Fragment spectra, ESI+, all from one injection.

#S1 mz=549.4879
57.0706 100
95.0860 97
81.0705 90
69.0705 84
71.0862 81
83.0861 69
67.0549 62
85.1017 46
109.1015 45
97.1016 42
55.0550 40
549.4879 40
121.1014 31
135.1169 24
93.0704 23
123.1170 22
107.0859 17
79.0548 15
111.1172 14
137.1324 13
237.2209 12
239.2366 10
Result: Likely formula C35H66O5 ([M+H-H2O]+, ion C35H65O4+). Class: Glycerolipids. (p = 0.97). tR 9.6 min.
Peak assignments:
55.0550: C4H7+
57.0706: C4H9+
67.0549: C5H7+
69.0705: C5H9+
71.0862: C5H11+
79.0548: C6H7+
81.0705: C6H9+
83.0861: C6H11+
85.1017: C6H13+
93.0704: C7H9+
95.0860: C7H11+
97.1016: C7H13+
107.0859: C8H11+
109.1015: C8H13+
111.1172: C8H15+
121.1014: C9H13+
123.1170: C9H15+
135.1169: C10H15+
137.1324: C10H17+
237.2209: C16H29O+
239.2366: C16H31O+
549.4879: C35H65O4+ (precursor)

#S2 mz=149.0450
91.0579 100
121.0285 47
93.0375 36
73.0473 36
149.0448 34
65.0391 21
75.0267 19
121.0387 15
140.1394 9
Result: Unknown. tR 9.6 min.

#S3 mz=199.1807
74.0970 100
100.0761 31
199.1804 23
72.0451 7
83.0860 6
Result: Likely formula C11H22N2O ([M+H]+, ion C11H23N2O+). (p = 0.96). tR 9.6 min.
Candidates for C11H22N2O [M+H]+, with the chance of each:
3-cyclohexyl-1,1-diethylurea, CCN(CC)C(=O)NC1CCCCC1 20%
none of these 80%
Peak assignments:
72.0451: C3H6NO+
74.0970: C4H12N+
83.0860: C6H11+
100.0761: C5H10NO+
199.1804: C11H23N2O+ (precursor)

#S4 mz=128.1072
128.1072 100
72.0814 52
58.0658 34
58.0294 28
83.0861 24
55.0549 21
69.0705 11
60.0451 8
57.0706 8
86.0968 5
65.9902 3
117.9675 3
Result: Composition C7H14NO+; not identified further. (p = 0.97). tR 9.6 min.
Peak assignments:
55.0549: C4H7+
57.0706: C4H9+
58.0294: C2H4NO+
58.0658: C3H8N+
60.0451: C2H6NO+
69.0705: C5H9+
72.0814: C4H10N+
83.0861: C6H11+
86.0968: C5H12N+
128.1072: C7H14NO+ (precursor)

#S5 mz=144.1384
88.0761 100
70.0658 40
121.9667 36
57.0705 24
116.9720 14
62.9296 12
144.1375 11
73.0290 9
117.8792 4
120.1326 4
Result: Likely formula C8H17NO ([M+H]+, ion C8H18NO+). (p = 0.93). tR 9.6 min.
Peak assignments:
57.0705: C4H9+
70.0658: C4H8N+
88.0761: C4H10NO+
144.1375: C8H18NO+ (precursor)

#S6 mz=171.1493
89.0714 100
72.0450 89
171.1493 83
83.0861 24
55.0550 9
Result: Likely formula C9H18N2O ([M+H]+, ion C9H19N2O+). (p = 0.90). tR 9.6 min.
Candidates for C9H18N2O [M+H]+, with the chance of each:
3-Cyclohexyl-1,1-dimethylurea, CN(C)C(=O)NC1CCCCC1 28%
none of these 72%
Peak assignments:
55.0550: C4H7+
72.0450: C3H6NO+
83.0861: C6H11+
89.0714: C3H9N2O+
171.1493: C9H19N2O+ (precursor)

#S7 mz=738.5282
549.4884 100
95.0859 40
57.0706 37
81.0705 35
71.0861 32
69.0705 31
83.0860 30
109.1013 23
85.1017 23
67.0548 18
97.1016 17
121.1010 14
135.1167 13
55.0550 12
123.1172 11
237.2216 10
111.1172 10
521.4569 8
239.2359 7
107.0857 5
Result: Lipid: PG 32:1 (C38H73O10P, [M+NH4]+). tR 9.6 min.
Peak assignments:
55.0550: C4H7+
57.0706: C4H9+
67.0548: C5H7+
69.0705: C5H9+
71.0861: C5H11+
81.0705: C6H9+
83.0860: C6H11+
85.1017: C6H13+
95.0859: C7H11+
97.1016: C7H13+
107.0857: C8H11+
109.1013: C8H13+
111.1172: C8H15+
121.1010: C9H13+
123.1172: C9H15+
135.1167: C10H15+
237.2216: C16H29O+
521.4569: C33H61O4+
549.4884: C35H65O4+

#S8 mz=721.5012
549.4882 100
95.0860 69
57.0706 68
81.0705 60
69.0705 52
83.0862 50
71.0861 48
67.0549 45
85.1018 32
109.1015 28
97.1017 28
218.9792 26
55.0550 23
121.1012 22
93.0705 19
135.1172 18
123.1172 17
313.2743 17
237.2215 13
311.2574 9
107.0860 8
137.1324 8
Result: Likely formula C38H73O10P ([M+H]+, ion C38H74O10P+). Class: Glycerophospholipids. (p = 0.95). tR 9.6 min.
Peak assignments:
55.0550: C4H7+
57.0706: C4H9+
67.0549: C5H7+
69.0705: C5H9+
71.0861: C5H11+
81.0705: C6H9+
83.0862: C6H11+
85.1018: C6H13+
93.0705: C7H9+
95.0860: C7H11+
97.1017: C7H13+
107.0860: C8H11+
109.1015: C8H13+
121.1012: C9H13+
123.1172: C9H15+
135.1172: C10H15+
137.1324: C10H17+
237.2215: C16H29O+
313.2743: C19H37O3+
549.4882: C35H65O4+

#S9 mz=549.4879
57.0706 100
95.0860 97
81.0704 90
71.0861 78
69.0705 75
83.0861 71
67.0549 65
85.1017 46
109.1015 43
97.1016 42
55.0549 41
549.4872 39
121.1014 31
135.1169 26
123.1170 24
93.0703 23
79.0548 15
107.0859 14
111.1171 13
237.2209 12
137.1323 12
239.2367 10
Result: Likely formula C35H66O5 ([M+H-H2O]+, ion C35H65O4+). Class: Glycerolipids. (p = 0.97). tR 9.7 min.
Peak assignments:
55.0549: C4H7+
57.0706: C4H9+
67.0549: C5H7+
69.0705: C5H9+
71.0861: C5H11+
79.0548: C6H7+
81.0704: C6H9+
83.0861: C6H11+
85.1017: C6H13+
93.0703: C7H9+
95.0860: C7H11+
97.1016: C7H13+
107.0859: C8H11+
109.1015: C8H13+
111.1171: C8H15+
121.1014: C9H13+
123.1170: C9H15+
135.1169: C10H15+
137.1323: C10H17+
239.2367: C16H31O+
549.4872: C35H65O4+ (precursor)

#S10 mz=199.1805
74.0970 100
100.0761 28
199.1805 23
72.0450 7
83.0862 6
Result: Likely formula C11H22N2O ([M+H]+, ion C11H23N2O+). (p = 0.96). tR 9.7 min.
Candidates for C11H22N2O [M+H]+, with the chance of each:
3-cyclohexyl-1,1-diethylurea, CCN(CC)C(=O)NC1CCCCC1 20%
none of these 80%
Peak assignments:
72.0450: C3H6NO+
74.0970: C4H12N+
83.0862: C6H11+
100.0761: C5H10NO+
199.1805: C11H23N2O+ (precursor)

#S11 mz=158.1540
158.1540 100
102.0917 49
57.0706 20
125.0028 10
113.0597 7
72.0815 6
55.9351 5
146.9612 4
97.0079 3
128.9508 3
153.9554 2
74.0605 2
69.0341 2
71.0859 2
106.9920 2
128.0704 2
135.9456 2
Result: Composition C9H20NO+; not identified further. (p = 1.00). tR 9.7 min.
Peak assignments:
57.0706: C4H9+
72.0815: C4H10N+
74.0605: C3H8NO+
102.0917: C5H12NO+
158.1540: C9H20NO+ (precursor)

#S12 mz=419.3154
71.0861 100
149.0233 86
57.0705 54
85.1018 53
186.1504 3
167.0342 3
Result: Ion C26H43O4+; neutral C26H42O4, RDBE 6; structure open. tR 9.7 min.
Peak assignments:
57.0705: C4H9+
71.0861: C5H11+
85.1018: C6H13+
149.0233: C8H5O3+

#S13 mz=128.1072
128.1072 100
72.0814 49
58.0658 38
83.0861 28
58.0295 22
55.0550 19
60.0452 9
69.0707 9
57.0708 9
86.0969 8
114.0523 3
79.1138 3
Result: Composition C7H14NO+; not identified further. (p = 0.97). tR 9.7 min.
Peak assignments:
55.0550: C4H7+
57.0708: C4H9+
58.0295: C2H4NO+
58.0658: C3H8N+
60.0452: C2H6NO+
69.0707: C5H9+
72.0814: C4H10N+
83.0861: C6H11+
86.0969: C5H12N+
128.1072: C7H14NO+ (precursor)

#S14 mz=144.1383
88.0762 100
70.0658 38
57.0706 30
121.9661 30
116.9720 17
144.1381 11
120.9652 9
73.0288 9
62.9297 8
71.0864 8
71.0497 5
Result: Likely formula C8H17NO ([M+H]+, ion C8H18NO+). (p = 0.93). tR 9.7 min.
Peak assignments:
57.0706: C4H9+
70.0658: C4H8N+
71.0497: C4H7O+
71.0864: C5H11+
88.0762: C4H10NO+
144.1381: C8H18NO+ (precursor)

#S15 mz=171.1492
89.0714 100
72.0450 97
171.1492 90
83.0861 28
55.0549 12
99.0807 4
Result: Likely formula C9H18N2O ([M+H]+, ion C9H19N2O+). (p = 0.90). tR 9.7 min.
Candidates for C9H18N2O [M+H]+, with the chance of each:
3-Cyclohexyl-1,1-dimethylurea, CN(C)C(=O)NC1CCCCC1 28%
none of these 72%
Peak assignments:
55.0549: C4H7+
72.0450: C3H6NO+
83.0861: C6H11+
89.0714: C3H9N2O+
99.0807: C6H11O+
171.1492: C9H19N2O+ (precursor)

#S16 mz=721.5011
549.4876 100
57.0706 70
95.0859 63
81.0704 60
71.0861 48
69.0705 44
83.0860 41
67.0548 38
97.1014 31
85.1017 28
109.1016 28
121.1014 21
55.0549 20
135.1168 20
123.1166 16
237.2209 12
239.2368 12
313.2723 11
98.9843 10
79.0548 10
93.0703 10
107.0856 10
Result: Likely formula C38H73O10P ([M+H]+, ion C38H74O10P+). Class: Glycerophospholipids. (p = 0.95). tR 9.7 min.
Peak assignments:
55.0549: C4H7+
57.0706: C4H9+
67.0548: C5H7+
69.0705: C5H9+
71.0861: C5H11+
79.0548: C6H7+
81.0704: C6H9+
83.0860: C6H11+
85.1017: C6H13+
93.0703: C7H9+
95.0859: C7H11+
97.1014: C7H13+
98.9843: H4O4P+
107.0856: C8H11+
109.1016: C8H13+
121.1014: C9H13+
123.1166: C9H15+
135.1168: C10H15+
237.2209: C16H29O+
239.2368: C16H31O+
549.4876: C35H65O4+

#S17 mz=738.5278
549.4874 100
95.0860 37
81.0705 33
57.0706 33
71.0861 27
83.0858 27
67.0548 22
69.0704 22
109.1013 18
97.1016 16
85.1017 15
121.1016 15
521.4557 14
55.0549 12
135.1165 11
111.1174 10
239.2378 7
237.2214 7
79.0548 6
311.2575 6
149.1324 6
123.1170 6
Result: PG 32:1, C38H73O10P, [M+NH4]+; phosphatidylglycerol (or its isomer BMP) by its class-specific fragments. tR 9.7 min.
Peak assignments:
55.0549: C4H7+
57.0706: C4H9+
67.0548: C5H7+
69.0704: C5H9+
71.0861: C5H11+
79.0548: C6H7+
81.0705: C6H9+
83.0858: C6H11+
85.1017: C6H13+
95.0860: C7H11+
97.1016: C7H13+
109.1013: C8H13+
111.1174: C8H15+
121.1016: C9H13+
123.1170: C9H15+
135.1165: C10H15+
149.1324: C11H17+
237.2214: C16H29O+
239.2378: C16H31O+
549.4874: C35H65O4+

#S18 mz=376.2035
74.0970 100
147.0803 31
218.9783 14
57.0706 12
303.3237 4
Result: No confident match or formula. tR 9.7 min.

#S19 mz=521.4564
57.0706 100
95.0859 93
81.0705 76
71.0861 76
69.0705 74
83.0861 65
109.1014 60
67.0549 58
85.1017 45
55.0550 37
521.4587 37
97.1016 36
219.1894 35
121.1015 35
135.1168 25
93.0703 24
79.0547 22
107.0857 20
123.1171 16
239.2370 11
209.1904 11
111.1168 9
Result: Likely formula C33H62O5 ([M+H-H2O]+, ion C33H61O4+). Class: Glycerolipids. (p = 0.92). tR 9.7 min.
Peak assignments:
55.0550: C4H7+
57.0706: C4H9+
67.0549: C5H7+
69.0705: C5H9+
71.0861: C5H11+
79.0547: C6H7+
81.0705: C6H9+
83.0861: C6H11+
85.1017: C6H13+
93.0703: C7H9+
95.0859: C7H11+
97.1016: C7H13+
107.0857: C8H11+
109.1014: C8H13+
111.1168: C8H15+
121.1015: C9H13+
123.1171: C9H15+
135.1168: C10H15+
209.1904: C14H25O+
239.2370: C16H31O+
521.4587: C33H61O4+ (precursor)

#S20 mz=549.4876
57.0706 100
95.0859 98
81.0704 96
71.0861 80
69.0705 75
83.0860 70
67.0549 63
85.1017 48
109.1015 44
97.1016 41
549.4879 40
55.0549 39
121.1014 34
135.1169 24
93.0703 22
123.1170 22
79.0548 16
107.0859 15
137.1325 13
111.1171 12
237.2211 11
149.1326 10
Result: Likely formula C35H66O5 ([M+H-H2O]+, ion C35H65O4+). Class: Glycerolipids. (p = 0.97). tR 9.7 min.
Peak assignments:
55.0549: C4H7+
57.0706: C4H9+
67.0549: C5H7+
69.0705: C5H9+
71.0861: C5H11+
79.0548: C6H7+
81.0704: C6H9+
83.0860: C6H11+
85.1017: C6H13+
93.0703: C7H9+
95.0859: C7H11+
97.1016: C7H13+
107.0859: C8H11+
109.1015: C8H13+
111.1171: C8H15+
121.1014: C9H13+
123.1170: C9H15+
135.1169: C10H15+
137.1325: C10H17+
149.1326: C11H17+
237.2211: C16H29O+
549.4879: C35H65O4+ (precursor)

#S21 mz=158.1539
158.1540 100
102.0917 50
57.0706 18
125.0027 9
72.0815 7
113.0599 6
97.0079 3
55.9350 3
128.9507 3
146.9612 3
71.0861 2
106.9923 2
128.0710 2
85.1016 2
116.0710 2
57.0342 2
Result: Composition C9H20NO+; not identified further. (p = 1.00). tR 9.8 min.
Peak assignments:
57.0706: C4H9+
71.0861: C5H11+
72.0815: C4H10N+
102.0917: C5H12NO+
158.1540: C9H20NO+ (precursor)

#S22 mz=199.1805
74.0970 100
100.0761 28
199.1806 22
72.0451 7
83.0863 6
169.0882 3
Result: Likely formula C11H22N2O ([M+H]+, ion C11H23N2O+). Class: Organic carbonic acids and derivatives. (p = 0.96). tR 9.8 min.
Candidates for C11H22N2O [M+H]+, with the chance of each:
3-cyclohexyl-1,1-diethylurea, CCN(CC)C(=O)NC1CCCCC1 20%
none of these 80%
Peak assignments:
72.0451: C3H6NO+
74.0970: C4H12N+
83.0863: C6H11+
100.0761: C5H10NO+
199.1806: C11H23N2O+ (precursor)

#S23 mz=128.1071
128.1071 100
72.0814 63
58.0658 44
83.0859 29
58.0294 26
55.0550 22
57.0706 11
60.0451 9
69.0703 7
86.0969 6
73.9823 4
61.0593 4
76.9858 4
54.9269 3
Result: Composition C7H14NO+; not identified further. (p = 0.97). tR 9.8 min.
Peak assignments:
55.0550: C4H7+
57.0706: C4H9+
58.0294: C2H4NO+
58.0658: C3H8N+
60.0451: C2H6NO+
69.0703: C5H9+
72.0814: C4H10N+
83.0859: C6H11+
86.0969: C5H12N+
128.1071: C7H14NO+ (precursor)

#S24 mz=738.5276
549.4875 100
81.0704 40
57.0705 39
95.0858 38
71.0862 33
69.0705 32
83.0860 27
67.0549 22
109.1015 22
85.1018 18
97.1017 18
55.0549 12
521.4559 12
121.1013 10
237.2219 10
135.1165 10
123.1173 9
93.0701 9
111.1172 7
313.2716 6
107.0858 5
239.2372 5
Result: PG 32:1, C38H73O10P, [M+NH4]+; phosphatidylglycerol (or its isomer BMP) by its class-specific fragments. tR 9.8 min.
Peak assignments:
55.0549: C4H7+
57.0705: C4H9+
67.0549: C5H7+
69.0705: C5H9+
71.0862: C5H11+
81.0704: C6H9+
83.0860: C6H11+
85.1018: C6H13+
93.0701: C7H9+
95.0858: C7H11+
97.1017: C7H13+
107.0858: C8H11+
109.1015: C8H13+
111.1172: C8H15+
121.1013: C9H13+
123.1173: C9H15+
135.1165: C10H15+
237.2219: C16H29O+
239.2372: C16H31O+
549.4875: C35H65O4+

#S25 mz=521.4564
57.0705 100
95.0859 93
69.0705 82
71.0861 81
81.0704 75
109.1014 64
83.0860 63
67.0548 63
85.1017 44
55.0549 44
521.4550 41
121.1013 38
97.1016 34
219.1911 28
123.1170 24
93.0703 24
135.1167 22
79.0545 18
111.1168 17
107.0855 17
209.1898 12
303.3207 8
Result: Likely formula C33H62O5 ([M+H-H2O]+, ion C33H61O4+). (p = 0.93). tR 9.8 min.
Peak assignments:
55.0549: C4H7+
57.0705: C4H9+
67.0548: C5H7+
69.0705: C5H9+
71.0861: C5H11+
79.0545: C6H7+
81.0704: C6H9+
83.0860: C6H11+
85.1017: C6H13+
93.0703: C7H9+
95.0859: C7H11+
97.1016: C7H13+
107.0855: C8H11+
109.1014: C8H13+
111.1168: C8H15+
121.1013: C9H13+
123.1170: C9H15+
135.1167: C10H15+
209.1898: C14H25O+
521.4550: C33H61O4+ (precursor)

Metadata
Organism: Escherichia coli
Acquired on: Q Exactive HF
Preparation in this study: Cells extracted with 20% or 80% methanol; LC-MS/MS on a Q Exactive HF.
Run details: extract: 80% methanol; genotype: cutA deletion
Study: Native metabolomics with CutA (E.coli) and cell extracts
Tags: Native metabolomics, CutA
